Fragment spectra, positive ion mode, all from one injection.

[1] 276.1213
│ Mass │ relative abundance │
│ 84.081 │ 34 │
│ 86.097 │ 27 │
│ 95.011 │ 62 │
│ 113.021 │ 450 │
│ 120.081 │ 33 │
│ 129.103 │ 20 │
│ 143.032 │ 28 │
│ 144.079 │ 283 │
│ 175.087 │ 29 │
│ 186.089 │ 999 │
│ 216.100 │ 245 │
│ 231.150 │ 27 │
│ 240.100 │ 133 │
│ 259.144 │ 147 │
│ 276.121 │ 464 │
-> C13H19NNaO4+; most likely C13H19NO4 as [M+Na]+. No structure assigned. tR 1.5 min.
Peaks: 95.011: C3H4NaO2+; 113.021: C3H6NaO3+; 144.079: C8H11NNa+; 186.089: C10H13NNaO+; 216.100: C11H15NNaO2+; 276.121: C13H19NNaO4+ (precursor)

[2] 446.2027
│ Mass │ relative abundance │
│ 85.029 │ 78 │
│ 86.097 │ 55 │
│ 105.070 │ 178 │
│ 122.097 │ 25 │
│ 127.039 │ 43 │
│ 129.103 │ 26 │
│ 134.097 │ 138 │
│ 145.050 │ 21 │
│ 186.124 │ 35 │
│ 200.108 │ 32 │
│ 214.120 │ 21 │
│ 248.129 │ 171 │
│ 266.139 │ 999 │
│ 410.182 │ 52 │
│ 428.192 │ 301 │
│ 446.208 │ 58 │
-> The ion is C20H32NO10+. tR 1.4 min.
Peaks: 85.029: C4H5O2+; 86.097: C5H12N+; 105.070: C8H9+; 127.039: C6H7O3+; 134.097: C9H12N+; 248.129: C14H18NO3+; 266.139: C14H20NO4+; 410.182: C20H28NO8+; 428.192: C20H30NO9+; 446.208: C20H32NO10+ (precursor)

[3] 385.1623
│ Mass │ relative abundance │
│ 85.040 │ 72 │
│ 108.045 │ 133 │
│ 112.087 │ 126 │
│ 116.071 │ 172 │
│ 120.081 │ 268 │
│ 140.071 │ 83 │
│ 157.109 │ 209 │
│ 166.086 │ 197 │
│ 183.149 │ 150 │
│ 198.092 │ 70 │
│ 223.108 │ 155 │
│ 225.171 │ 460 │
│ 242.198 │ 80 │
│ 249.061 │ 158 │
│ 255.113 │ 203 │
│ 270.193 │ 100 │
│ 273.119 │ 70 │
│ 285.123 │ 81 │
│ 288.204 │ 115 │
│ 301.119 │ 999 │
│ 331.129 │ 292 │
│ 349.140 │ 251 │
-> C17H25N2O8+; most likely C17H24N2O8 as [M+H]+. No structure assigned. tR 1.8 min.
Peaks: 85.040: C3H5N2O+; 108.045: C6H6NO+; 116.071: C5H10NO2+; 120.081: C8H10N+; 140.071: C7H10NO2+; 166.086: C9H12NO2+; 183.149: C10H19N2O+; 198.092: C13H12NO+; 223.108: C11H15N2O3+; 249.061: C9H13O8+; 255.113: C15H15N2O2+; 285.123: C16H17N2O3+; 301.119: C16H17N2O4+; 331.129: C17H19N2O5+; 349.140: C17H21N2O6+

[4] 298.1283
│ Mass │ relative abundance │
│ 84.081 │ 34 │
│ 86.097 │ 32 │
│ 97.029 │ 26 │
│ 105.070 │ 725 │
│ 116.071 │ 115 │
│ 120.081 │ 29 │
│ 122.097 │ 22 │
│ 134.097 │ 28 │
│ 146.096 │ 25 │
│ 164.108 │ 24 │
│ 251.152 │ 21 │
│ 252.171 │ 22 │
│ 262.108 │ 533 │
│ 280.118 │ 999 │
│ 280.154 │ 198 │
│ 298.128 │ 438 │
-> C14H20NO6+; most likely C14H19NO6 as [M+H]+. No structure assigned. tR 2.1 min.
Possible structures for C14H19NO6 [M+H]+ (probability): O=C(NCCc1ccccc1)C1OC(O)C(O)C(O)C1O (in silico): 0.17; Phenethylamine glucuronide, O=C(O)C1OC(NCCc2ccccc2)C(O)C(O)C1O: 0.05; O=CC(O)C(O)C(O)C(O)C(=O)NCCc1ccccc1 (in silico): 0.04; other: 0.74
Peaks: 105.070: C8H9+; 116.071: C5H10NO2+; 262.108: C14H16NO4+; 280.118: C14H18NO5+; 298.128: C14H20NO6+ (precursor)

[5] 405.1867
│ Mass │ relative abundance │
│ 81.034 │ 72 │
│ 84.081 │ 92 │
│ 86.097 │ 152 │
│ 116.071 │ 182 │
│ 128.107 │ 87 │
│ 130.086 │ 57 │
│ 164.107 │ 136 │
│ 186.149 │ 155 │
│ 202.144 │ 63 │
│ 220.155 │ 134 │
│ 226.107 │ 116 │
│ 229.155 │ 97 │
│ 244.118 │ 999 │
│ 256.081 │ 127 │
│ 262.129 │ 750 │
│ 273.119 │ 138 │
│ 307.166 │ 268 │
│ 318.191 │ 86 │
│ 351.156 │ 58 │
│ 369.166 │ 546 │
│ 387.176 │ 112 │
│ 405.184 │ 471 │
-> C17H29N2O9+; most likely C17H28N2O9 as [M+H]+. No structure assigned. tR 2.6 min.
Peaks: 81.034: C5H5O+; 84.081: C5H10N+; 86.097: C5H12N+; 116.071: C5H10NO2+; 128.107: C7H14NO+; 130.086: C6H12NO2+; 164.107: C10H14NO+; 186.149: C10H20NO2+; 202.144: C10H20NO3+; 220.155: C10H22NO4+; 226.107: C11H16NO4+; 229.155: C11H21N2O3+; 244.118: C11H18NO5+; 256.081: C11H14NO6+; 262.129: C11H20NO6+; 273.119: C9H21O9+; 307.166: C16H23N2O4+; 318.191: C15H28NO6+; 351.156: C17H23N2O6+; 369.166: C17H25N2O7+; 387.176: C17H27N2O8+; 405.184: C17H29N2O9+ (precursor)

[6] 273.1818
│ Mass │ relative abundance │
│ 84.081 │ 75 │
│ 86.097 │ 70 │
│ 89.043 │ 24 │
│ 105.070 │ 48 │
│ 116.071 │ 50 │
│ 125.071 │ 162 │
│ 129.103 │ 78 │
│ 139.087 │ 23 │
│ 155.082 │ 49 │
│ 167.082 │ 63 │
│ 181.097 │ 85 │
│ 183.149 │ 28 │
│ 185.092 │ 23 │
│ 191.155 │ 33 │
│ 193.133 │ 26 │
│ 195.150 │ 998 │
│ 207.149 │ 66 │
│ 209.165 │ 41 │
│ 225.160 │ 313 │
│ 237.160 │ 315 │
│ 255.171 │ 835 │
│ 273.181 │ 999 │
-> C13H25N2O4+; most likely C13H24N2O4 as [M+H]+. No structure assigned. tR 2.3 min.
Peaks: 84.081: C5H10N+; 86.097: C5H12N+; 105.070: C8H9+; 116.071: C5H10NO2+; 125.071: C6H9N2O+; 129.103: C6H13N2O+; 155.082: C7H11N2O2+; 195.150: C11H19N2O+; 207.149: C12H19N2O+; 209.165: C12H21N2O+; 225.160: C12H21N2O2+; 237.160: C13H21N2O2+; 255.171: C13H23N2O3+; 273.181: C13H25N2O4+ (precursor)

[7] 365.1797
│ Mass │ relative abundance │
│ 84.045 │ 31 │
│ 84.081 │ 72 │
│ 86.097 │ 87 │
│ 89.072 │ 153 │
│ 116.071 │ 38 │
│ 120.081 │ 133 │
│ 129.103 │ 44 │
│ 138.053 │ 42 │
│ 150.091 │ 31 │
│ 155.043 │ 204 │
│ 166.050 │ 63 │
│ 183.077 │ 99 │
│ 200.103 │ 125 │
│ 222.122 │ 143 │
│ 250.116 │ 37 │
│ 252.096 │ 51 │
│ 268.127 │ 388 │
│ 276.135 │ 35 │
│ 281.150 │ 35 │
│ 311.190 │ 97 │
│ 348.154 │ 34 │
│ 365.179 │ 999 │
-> C15H26N4NaO5+; most likely C15H26N4O5 as [M+Na]+. No structure assigned. tR 2.5 min.
Peaks: 84.045: C4H6NO+; 84.081: C5H10N+; 86.097: C5H12N+; 89.072: C3H9N2O+; 116.071: C5H10NO2+; 120.081: C8H10N+; 129.103: C6H13N2O+; 138.053: C5H9NNaO2+; 150.091: C9H12NO+; 155.043: C4H8N2NaO3+; 166.050: C8H8NO3+; 183.077: C8H11N2O3+; 200.103: C8H14N3O3+; 222.122: C9H17N3NaO2+; 250.116: C10H17N3NaO3+; 252.096: C9H15N3NaO4+; 268.127: C10H19N3NaO4+; 276.135: C14H18N3O3+; 281.150: C14H21N2O4+; 348.154: C15H23N3NaO5+; 365.179: C15H26N4NaO5+ (precursor)

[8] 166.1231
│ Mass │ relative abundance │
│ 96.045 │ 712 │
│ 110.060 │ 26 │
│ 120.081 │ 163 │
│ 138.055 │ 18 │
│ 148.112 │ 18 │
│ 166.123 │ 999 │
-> The ion is C10H16NO+. tR 2.5 min.
Peaks: 96.045: C5H6NO+; 120.081: C8H10N+; 166.123: C10H16NO+ (precursor)

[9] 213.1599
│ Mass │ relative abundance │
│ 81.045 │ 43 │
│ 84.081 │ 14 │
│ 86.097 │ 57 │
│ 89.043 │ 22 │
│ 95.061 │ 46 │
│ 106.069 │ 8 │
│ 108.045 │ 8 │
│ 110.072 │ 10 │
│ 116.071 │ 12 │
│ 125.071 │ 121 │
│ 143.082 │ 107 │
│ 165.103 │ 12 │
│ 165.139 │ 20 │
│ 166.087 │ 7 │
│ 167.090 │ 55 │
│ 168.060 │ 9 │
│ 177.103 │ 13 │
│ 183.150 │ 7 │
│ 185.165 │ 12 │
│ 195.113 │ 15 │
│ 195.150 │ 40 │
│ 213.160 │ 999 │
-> The ion is C11H21N2O2+. tR 2.2 min.
Peaks: 81.045: C4H5N2+; 84.081: C5H10N+; 86.097: C5H12N+; 95.061: C5H7N2+; 108.045: C6H6NO+; 116.071: C5H10NO2+; 125.071: C6H9N2O+; 143.082: C6H11N2O2+; 165.103: C9H13N2O+; 165.139: C10H17N2+; 183.150: C10H19N2O+; 185.165: C10H21N2O+; 195.150: C11H19N2O+; 213.160: C11H21N2O2+ (precursor)

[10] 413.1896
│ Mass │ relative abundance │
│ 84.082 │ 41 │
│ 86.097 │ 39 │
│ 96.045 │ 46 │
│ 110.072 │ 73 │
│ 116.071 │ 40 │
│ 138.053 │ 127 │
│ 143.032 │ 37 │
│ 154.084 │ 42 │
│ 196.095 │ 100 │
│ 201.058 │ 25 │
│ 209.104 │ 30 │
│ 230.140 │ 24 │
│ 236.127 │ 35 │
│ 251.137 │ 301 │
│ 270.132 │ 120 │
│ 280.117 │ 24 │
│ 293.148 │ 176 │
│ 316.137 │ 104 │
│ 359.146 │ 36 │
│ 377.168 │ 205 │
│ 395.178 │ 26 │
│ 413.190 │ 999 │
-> C17H30N2NaO8+; most likely C17H30N2O8 as [M+Na]+. No structure assigned. tR 2.3 min.
Peaks: 84.082: C5H10N+; 86.097: C5H12N+; 96.045: C5H6NO+; 116.071: C5H10NO2+; 138.053: C5H9NNaO2+; 143.032: C4H8NaO4+; 154.084: C6H13NNaO2+; 196.095: C8H15NNaO3+; 230.140: C11H20NO4+; 236.127: C11H19NNaO3+; 251.137: C11H20N2NaO3+; 270.132: C11H21NNaO5+; 280.117: C12H19NNaO5+; 293.148: C13H22N2NaO4+; 316.137: C12H23NNaO7+; 395.178: C17H28N2NaO7+; 413.190: C17H30N2NaO8+ (precursor)

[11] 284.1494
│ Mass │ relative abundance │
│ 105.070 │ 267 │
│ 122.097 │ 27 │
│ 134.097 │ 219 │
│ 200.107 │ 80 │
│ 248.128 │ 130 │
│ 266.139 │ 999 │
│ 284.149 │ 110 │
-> C14H22NO5+; most likely C14H21NO5 as [M+H]+. No structure assigned. tR 2.0 min.
Possible structures for C14H21NO5 [M+H]+ (probability): 3,4,5,6-tetrahydroxy-2-(2-phenylethylamino)hexanal, O=CC(NCCc1ccccc1)C(O)C(O)C(O)CO: 0.14; OCC1OC(O)(CNCCc2ccccc2)C(O)C1O (in silico): 0.05; OC1COC(O)(CNCCc2ccccc2)C(O)C1O (in silico): 0.05; OCC1(O)OC(CNCCc2ccccc2)C(O)C1O: 0.03; other: 0.73
Peaks: 105.070: C8H9+; 134.097: C9H12N+; 200.107: C13H14NO+; 248.128: C14H18NO3+; 266.139: C14H20NO4+; 284.149: C14H22NO5+ (precursor)

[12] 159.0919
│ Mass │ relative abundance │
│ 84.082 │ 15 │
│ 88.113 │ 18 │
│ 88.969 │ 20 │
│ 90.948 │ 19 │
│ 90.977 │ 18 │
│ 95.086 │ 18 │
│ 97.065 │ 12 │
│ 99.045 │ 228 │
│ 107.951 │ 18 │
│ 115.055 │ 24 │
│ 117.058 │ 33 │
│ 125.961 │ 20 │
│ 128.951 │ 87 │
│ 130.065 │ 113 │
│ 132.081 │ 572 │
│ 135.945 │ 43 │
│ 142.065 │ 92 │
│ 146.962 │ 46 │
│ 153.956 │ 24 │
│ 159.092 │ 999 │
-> The ion is C10H11N2+. tR 2.0 min.
Peaks: 115.055: C9H7+; 130.065: C9H8N+; 132.081: C9H10N+; 142.065: C10H8N+; 159.092: C10H11N2+ (precursor)

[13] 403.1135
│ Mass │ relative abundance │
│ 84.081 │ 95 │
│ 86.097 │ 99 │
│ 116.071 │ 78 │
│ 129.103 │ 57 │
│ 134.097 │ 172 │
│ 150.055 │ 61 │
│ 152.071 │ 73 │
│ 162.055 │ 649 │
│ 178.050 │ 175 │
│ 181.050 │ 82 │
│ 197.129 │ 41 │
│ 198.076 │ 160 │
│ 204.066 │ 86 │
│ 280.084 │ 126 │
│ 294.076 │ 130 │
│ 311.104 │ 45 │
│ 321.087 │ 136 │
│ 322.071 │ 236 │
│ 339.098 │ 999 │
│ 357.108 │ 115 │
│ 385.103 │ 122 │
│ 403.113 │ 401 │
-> C19H19N2O8+; most likely C19H18N2O8 as [M+H]+. No structure assigned. tR 2.0 min.
Peaks: 84.081: C5H10N+; 86.097: C5H12N+; 116.071: C5H10NO2+; 134.097: C9H12N+; 150.055: C8H8NO2+; 152.071: C8H10NO2+; 162.055: C9H8NO2+; 178.050: C9H8NO3+; 181.050: C9H9O4+; 198.076: C9H12NO4+; 204.066: C11H10NO3+; 280.084: C16H12N2O3+•; 294.076: C17H12NO4+; 311.104: C17H15N2O4+; 321.087: C18H13N2O4+; 322.071: C18H12NO5+; 339.098: C18H15N2O5+; 357.108: C18H17N2O6+; 385.103: C19H17N2O7+; 403.113: C19H19N2O8+ (precursor)

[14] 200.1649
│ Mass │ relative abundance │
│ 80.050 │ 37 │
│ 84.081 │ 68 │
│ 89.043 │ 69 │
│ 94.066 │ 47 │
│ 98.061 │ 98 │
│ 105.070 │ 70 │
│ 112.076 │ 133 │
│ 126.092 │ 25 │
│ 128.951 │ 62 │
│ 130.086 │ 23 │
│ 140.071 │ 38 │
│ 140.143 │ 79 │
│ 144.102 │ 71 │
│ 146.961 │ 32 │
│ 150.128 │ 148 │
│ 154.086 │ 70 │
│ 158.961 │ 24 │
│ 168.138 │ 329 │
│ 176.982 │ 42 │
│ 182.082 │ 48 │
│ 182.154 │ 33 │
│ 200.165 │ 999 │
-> The ion is C11H22NO2+. tR 2.0 min.
Peaks: 80.050: C5H6N+; 84.081: C5H10N+; 94.066: C6H8N+; 98.061: C5H8NO+; 105.070: C8H9+; 112.076: C6H10NO+; 126.092: C7H12NO+; 130.086: C6H12NO2+; 140.143: C9H18N+; 144.102: C7H14NO2+; 150.128: C10H16N+; 168.138: C10H18NO+; 182.154: C11H20NO+; 200.165: C11H22NO2+ (precursor)

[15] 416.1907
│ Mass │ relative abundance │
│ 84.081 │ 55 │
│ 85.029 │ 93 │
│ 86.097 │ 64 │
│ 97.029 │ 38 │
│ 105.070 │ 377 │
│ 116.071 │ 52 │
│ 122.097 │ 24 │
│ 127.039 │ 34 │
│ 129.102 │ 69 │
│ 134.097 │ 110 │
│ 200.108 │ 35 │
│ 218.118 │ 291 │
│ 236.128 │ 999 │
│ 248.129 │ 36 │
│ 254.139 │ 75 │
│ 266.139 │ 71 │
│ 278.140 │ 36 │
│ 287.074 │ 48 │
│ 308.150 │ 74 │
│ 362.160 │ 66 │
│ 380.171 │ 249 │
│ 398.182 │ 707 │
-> Tentative composition C19H30NO9+. tR 1.4 min.
Peaks: 84.081: C5H10N+; 85.029: C4H5O2+; 86.097: C5H12N+; 105.070: C8H9+; 116.071: C5H10NO2+; 134.097: C9H12N+; 218.118: C13H16NO2+; 236.128: C13H18NO3+; 254.139: C13H20NO4+; 266.139: C14H20NO4+; 308.150: C16H22NO5+; 362.160: C19H24NO6+; 380.171: C19H26NO7+; 398.182: C19H28NO8+

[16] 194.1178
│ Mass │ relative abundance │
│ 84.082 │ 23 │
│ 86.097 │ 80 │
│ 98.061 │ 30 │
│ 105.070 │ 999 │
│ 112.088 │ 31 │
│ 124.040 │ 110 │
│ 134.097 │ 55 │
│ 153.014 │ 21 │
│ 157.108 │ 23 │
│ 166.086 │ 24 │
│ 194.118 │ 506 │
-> C11H16NO2+; most likely C11H15NO2 as [M+H]+. No structure assigned. tR 1.8 min.
Peaks: 86.097: C5H12N+; 105.070: C8H9+; 124.040: C6H6NO2+; 134.097: C9H12N+; 194.118: C11H16NO2+ (precursor)

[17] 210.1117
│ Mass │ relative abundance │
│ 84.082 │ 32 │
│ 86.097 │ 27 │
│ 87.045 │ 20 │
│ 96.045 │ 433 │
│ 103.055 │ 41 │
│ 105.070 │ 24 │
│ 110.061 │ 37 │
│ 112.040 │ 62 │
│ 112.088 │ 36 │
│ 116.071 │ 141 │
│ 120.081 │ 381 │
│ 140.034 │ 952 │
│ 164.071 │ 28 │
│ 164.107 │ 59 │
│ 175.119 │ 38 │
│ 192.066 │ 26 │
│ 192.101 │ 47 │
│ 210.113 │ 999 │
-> C11H16NO3+; most likely C11H15NO3 as [M+H]+. No structure assigned. Class: Pyridines and derivatives. tR 2.4 min.
Possible structures for C11H15NO3 [M+H]+ (probability): CC(C)CCOC(=O)c1cccnc1O (in silico): 0.14; CCC(C)COC(=O)c1cccnc1O (in silico): 0.04; CC(C)C(C)OC(=O)c1cccnc1O (in silico): 0.03; other: 0.79
Peaks: 96.045: C5H6NO+; 103.055: C8H7+; 112.040: C5H6NO2+; 116.071: C5H10NO2+; 120.081: C8H10N+; 140.034: C6H6NO3+; 164.107: C10H14NO+; 210.113: C11H16NO3+ (precursor)

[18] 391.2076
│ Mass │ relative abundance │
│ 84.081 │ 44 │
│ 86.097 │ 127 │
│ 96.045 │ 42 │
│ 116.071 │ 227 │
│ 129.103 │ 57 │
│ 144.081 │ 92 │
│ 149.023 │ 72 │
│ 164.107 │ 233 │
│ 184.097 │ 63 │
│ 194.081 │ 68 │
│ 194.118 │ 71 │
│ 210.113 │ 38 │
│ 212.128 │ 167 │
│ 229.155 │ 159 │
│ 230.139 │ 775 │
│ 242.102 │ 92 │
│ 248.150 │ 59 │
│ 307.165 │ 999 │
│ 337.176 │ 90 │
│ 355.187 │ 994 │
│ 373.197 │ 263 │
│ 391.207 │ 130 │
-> C17H31N2O8+; most likely C17H30N2O8 as [M+H]+. No structure assigned. Class: Carboxylic acids and derivatives. tR 2.2 min.
Possible structures for C17H30N2O8 [M+H]+ (probability): CC(C)CC(NCC(=O)C(O)C(O)C(O)CO)C(=O)N1CCCC1C(=O)O (in silico): 0.15; other: 0.85
Peaks: 84.081: C5H10N+; 86.097: C5H12N+; 96.045: C5H6NO+; 116.071: C5H10NO2+; 129.103: C6H13N2O+; 144.081: C10H10N+; 149.023: C8H5O3+; 164.107: C10H14NO+; 184.097: C9H14NO3+; 194.081: C10H12NO3+; 194.118: C11H16NO2+; 212.128: C11H18NO3+; 229.155: C11H21N2O3+; 230.139: C11H20NO4+; 242.102: C11H16NO5+; 248.150: C11H22NO5+; 307.165: C16H23N2O4+; 337.176: C17H25N2O5+; 355.187: C17H27N2O6+; 373.197: C17H29N2O7+; 391.207: C17H31N2O8+ (precursor)

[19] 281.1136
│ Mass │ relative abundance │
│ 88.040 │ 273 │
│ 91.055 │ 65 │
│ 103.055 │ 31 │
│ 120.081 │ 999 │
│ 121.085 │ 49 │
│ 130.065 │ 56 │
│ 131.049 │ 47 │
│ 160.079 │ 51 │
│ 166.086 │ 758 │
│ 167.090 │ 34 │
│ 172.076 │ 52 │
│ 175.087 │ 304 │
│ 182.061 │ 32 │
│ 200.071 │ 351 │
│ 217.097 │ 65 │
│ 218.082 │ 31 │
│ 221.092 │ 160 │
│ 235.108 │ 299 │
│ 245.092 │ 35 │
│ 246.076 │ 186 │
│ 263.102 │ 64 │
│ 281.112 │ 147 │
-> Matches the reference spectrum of Asp-Phe. Formula C13H16N2O5, ion [M+H]+, structure NC(CC(=O)O)C(O)=NC(Cc1ccccc1)C(=O)O. Stereochemistry is not determined. tR 2.0 min.
Peaks: 88.040: C3H6NO2+; 91.055: C7H7+ benzyl/tropylium; 103.055: C8H7+; 120.081: C8H10N+ phenylalanine immonium; 130.065: C9H8N+; 131.049: C9H7O+; 166.086: C9H12NO2+; 172.076: C11H10NO+; 175.087: C10H11N2O+; 182.061: C12H8NO+; 200.071: C12H10NO2+; 217.097: C12H13N2O2+; 218.082: C12H12NO3+; 221.092: C11H13N2O3+; 235.108: C12H15N2O3+; 245.092: C13H13N2O3+; 246.076: C13H12NO4+; 263.102: C13H15N2O4+; 281.112: C13H17N2O5+ (precursor)

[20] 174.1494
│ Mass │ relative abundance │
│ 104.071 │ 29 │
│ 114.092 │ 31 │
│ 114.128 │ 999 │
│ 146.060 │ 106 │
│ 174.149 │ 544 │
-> C9H20NO2+; most likely C9H19NO2 as [M+H]+. No structure assigned. Class: Carboxylic acids and derivatives. tR 2.4 min.
Possible structures for C9H19NO2 [M+H]+ (probability): 3-(3-methylbutylamino)butanoic acid, CC(C)CCNC(C)CC(=O)O: 0.13; 3-(pentan-2-ylamino)butanoic acid, CCCC(C)NC(C)CC(=O)O: 0.03; other: 0.84
Peaks: 114.128: C7H16N+; 174.149: C9H20NO2+ (precursor)

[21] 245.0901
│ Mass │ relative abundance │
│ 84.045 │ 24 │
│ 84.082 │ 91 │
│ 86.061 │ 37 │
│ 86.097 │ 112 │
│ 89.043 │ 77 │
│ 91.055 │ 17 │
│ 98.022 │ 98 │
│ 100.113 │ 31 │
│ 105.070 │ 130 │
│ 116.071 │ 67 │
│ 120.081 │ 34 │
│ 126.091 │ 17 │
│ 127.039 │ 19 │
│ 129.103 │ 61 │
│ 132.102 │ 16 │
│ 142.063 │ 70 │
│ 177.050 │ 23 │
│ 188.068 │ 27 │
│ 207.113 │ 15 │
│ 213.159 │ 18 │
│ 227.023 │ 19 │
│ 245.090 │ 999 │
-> C11H14N2NaO3+; most likely C11H14N2O3 as [M+Na]+. No structure assigned. tR 1.7 min.
Possible structures for C11H14N2O3 [M+Na]+ (probability): Glycyl-phenylalanine, NCC(=O)NC(Cc1ccccc1)C(=O)O: 0.27; other: 0.73
Peaks: 84.045: C4H6NO+; 84.082: C5H10N+; 86.061: C4H8NO+; 86.097: C5H12N+; 91.055: C7H7+; 98.022: C2H5NNaO2+; 105.070: C8H9+; 116.071: C5H10NO2+; 120.081: C8H10N+; 126.091: C7H12NO+; 127.039: C6H7O3+; 142.063: C8H9NNa+; 188.068: C9H11NNaO2+; 245.090: C11H14N2NaO3+ (precursor)

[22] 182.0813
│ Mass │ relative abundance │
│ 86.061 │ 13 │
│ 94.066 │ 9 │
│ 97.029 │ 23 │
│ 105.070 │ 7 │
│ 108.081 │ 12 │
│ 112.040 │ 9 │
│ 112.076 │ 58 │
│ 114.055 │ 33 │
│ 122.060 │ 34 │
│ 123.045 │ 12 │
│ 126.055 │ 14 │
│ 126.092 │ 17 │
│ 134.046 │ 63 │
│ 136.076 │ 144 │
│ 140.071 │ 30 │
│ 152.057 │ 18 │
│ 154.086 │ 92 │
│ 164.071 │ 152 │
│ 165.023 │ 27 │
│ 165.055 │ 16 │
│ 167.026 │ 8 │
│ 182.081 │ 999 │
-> The ion is C9H12NO3+. tR 1.5 min.
Peaks: 86.061: C4H8NO+; 94.066: C6H8N+; 97.029: C5H5O2+; 105.070: C8H9+; 108.081: C7H10N+; 112.040: C5H6NO2+; 112.076: C6H10NO+; 114.055: C5H8NO2+; 122.060: C7H8NO+; 123.045: C7H7O2+; 126.055: C6H8NO2+; 126.092: C7H12NO+; 136.076: C8H10NO+; 140.071: C7H10NO2+; 154.086: C8H12NO2+; 164.071: C9H10NO2+; 165.055: C9H9O3+; 182.081: C9H12NO3+ (precursor)

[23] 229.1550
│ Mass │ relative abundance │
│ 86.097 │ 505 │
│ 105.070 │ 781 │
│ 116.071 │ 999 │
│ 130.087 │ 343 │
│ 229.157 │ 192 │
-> The ion is C11H21N2O3+. tR 2.5 min.
Peaks: 86.097: C5H12N+; 105.070: C8H9+; 116.071: C5H10NO2+; 130.087: C6H12NO2+; 229.157: C11H21N2O3+ (precursor)

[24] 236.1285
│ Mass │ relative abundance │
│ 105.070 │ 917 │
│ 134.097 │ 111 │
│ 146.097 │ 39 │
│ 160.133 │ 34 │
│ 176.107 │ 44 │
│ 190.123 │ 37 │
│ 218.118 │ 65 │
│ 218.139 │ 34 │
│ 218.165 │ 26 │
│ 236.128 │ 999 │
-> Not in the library, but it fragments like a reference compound (CC(O)C(NCCc1ccccc1)C(=O)O) offset by +12.0000 = +C. That gives C13H17NO3 ([M+H]+). The scaffold is a hypothesis. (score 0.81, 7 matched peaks). tR 2.0 min.
Peaks: 105.070: C8H9+; 146.097: C10H12N+; 176.107: C11H14NO+; 190.123: C12H16NO+; 218.118: C13H16NO2+; 236.128: C13H18NO3+ (precursor)

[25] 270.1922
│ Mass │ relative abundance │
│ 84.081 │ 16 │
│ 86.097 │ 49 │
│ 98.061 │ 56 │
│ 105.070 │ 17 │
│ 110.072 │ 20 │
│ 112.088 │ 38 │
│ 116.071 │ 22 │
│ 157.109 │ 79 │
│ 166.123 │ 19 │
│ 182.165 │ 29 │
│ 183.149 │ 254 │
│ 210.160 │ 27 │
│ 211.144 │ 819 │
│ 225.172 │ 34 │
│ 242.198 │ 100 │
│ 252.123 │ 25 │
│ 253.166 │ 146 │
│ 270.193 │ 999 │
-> C12H24N5O2+; most likely C12H23N5O2 as [M+H]+. No structure assigned. tR 1.6 min.
Possible structures for C12H23N5O2 [M+H]+ (probability): cyclo(L-Leu-Arg), CC(C)CC1NC(=O)C(CCCNC(=N)N)NC1=O: 0.44; CCC(C)C1NC(=O)C(CCCNC(=N)N)NC1=O (in silico): 0.07; other: 0.49
Peaks: 86.097: C5H12N+; 98.061: C5H8NO+; 112.088: C5H10N3+; 157.109: C6H13N4O+; 183.149: C10H19N2O+; 211.144: C11H19N2O2+; 225.172: C11H21N4O+; 242.198: C11H24N5O+; 253.166: C12H21N4O2+; 270.193: C12H24N5O2+ (precursor)

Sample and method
Sample origin: Mus musculus
Mass spectrometer: Q Exactive
Preparation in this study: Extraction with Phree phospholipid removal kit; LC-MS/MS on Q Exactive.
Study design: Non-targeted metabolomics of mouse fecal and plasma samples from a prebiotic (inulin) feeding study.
Run details: material: feces; treatment: inulin prebiotic; extract: Phree phospholipid removal kit
Project: Plasma and Fecal Samples
Keywords: metabolomics, plasma
Repository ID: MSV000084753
